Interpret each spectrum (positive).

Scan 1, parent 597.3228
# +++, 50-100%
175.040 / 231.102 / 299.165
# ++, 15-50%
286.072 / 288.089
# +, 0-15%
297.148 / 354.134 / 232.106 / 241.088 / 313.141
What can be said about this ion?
Ion formula C38H45O6+; adduct and structure open. Estimated probability 0.97. Elutes at 490 s.
Peak assignments: m/z 313.141 C19H21O4+; m/z 299.165 C19H23O3+; m/z 297.148 C19H21O3+; m/z 231.102 C14H15O3+; m/z 175.040 C10H7O3+

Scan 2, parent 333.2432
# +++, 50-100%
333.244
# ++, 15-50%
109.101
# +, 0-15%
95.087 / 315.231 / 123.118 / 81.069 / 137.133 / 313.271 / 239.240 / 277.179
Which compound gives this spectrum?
Ion formula C21H33O3+; adduct and structure open. Estimated probability 0.98. Elutes at 550 s.
Peak assignments: m/z 333.244 C21H33O3+ precursor; m/z 315.231 C21H31O2+; m/z 277.179 C17H25O3+; m/z 137.133 C10H17+; m/z 123.118 C9H15+; m/z 109.101 C8H13+; m/z 95.087 C7H11+; m/z 81.069 C6H9+

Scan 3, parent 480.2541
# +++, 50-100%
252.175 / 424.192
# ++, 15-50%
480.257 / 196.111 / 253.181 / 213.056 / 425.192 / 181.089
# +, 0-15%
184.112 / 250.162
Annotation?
Unknown. Elutes at 574 s.

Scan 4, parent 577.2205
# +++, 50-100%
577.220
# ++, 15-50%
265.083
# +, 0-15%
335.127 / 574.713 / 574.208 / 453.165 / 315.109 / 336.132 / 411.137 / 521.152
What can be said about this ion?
C34H34NaO7+; most likely C34H34O7 as [M+Na]+. No structure assigned. Estimated probability 0.92. Elutes at 574 s.
Peak assignments: m/z 521.152 C30H26NaO7+; m/z 411.137 C28H20NaO2+; m/z 265.083 C15H14NaO3+
Chance of each structure for C34H34O7 [M+Na]+: C=CC(C)(C)c1c2c3c(c4ccc(=O)oc14)OC(C)(C=Cc1c(OC)ccc4ccc(=O)oc14)CC3CC(C)(C)O2, p=0.12; C=CC(C)(C)c1c2c3c(c4ccc(=O)oc14)OC(C)(C=Cc1cc4ccc(=O)oc4cc1OC)CC3CC(C)(C)O2 (in silico), p=0.07; not listed, p=0.81

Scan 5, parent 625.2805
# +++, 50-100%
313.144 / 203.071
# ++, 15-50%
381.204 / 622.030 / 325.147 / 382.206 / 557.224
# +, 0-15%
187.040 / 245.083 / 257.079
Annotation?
Ion formula C38H41O8+; adduct and structure open. Likely class: Coumarins and derivatives. Estimated probability 1.00. Elutes at 575 s.
Peak assignments: m/z 381.204 C24H29O4+; m/z 313.144 C19H21O4+; m/z 257.079 C15H13O4+; m/z 245.083 C14H13O4+; m/z 203.071 C12H11O3+; m/z 187.040 C11H7O3+

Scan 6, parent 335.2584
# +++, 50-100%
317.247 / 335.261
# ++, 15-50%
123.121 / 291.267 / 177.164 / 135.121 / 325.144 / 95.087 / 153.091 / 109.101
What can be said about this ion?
Ion formula C21H35O3+; adduct and structure open. Estimated probability 0.97. Elutes at 585 s.
Peak assignments: m/z 335.261 C21H35O3+ precursor; m/z 317.247 C21H33O2+; m/z 291.267 C20H35O+; m/z 177.164 C13H21+; m/z 153.091 C9H13O2+; m/z 109.101 C8H13+; m/z 95.087 C7H11+

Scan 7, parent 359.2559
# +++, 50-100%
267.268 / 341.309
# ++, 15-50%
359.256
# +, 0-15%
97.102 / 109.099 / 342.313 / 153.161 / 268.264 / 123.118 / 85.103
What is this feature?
Ion formula C21H36NaO3+; adduct and structure open. Another ion of the same compound would help confirm this. Estimated probability 0.96. Elutes at 621 s.
Peak assignments: m/z 359.256 C21H36NaO3+ precursor; m/z 267.268 C18H35O+; m/z 123.118 C9H15+; m/z 97.102 C7H13+

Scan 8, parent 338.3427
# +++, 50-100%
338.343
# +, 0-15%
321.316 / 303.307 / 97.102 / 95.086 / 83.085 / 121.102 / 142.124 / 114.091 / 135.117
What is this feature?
Ion formula C22H44NO+; adduct and structure open. Estimated probability 1.00. Elutes at 680 s.
Peak assignments: m/z 338.343 C22H44NO+ precursor; m/z 321.316 C22H41O+; m/z 303.307 C22H39+; m/z 135.117 C10H15+; m/z 121.102 C9H13+; m/z 114.091 C6H12NO+; m/z 97.102 C7H13+; m/z 95.086 C7H11+; m/z 83.085 C6H11+

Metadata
Sample origin: Citrus sinensis
MS platform: maXis 4G
Preparation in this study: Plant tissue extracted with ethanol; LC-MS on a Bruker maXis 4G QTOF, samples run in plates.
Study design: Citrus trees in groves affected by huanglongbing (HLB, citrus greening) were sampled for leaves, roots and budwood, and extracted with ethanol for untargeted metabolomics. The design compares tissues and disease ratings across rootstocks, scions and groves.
Run details: hlb disease rating: 1; material: Roots; genotype: rootstock: Swingle; strain: Hamlin
Study: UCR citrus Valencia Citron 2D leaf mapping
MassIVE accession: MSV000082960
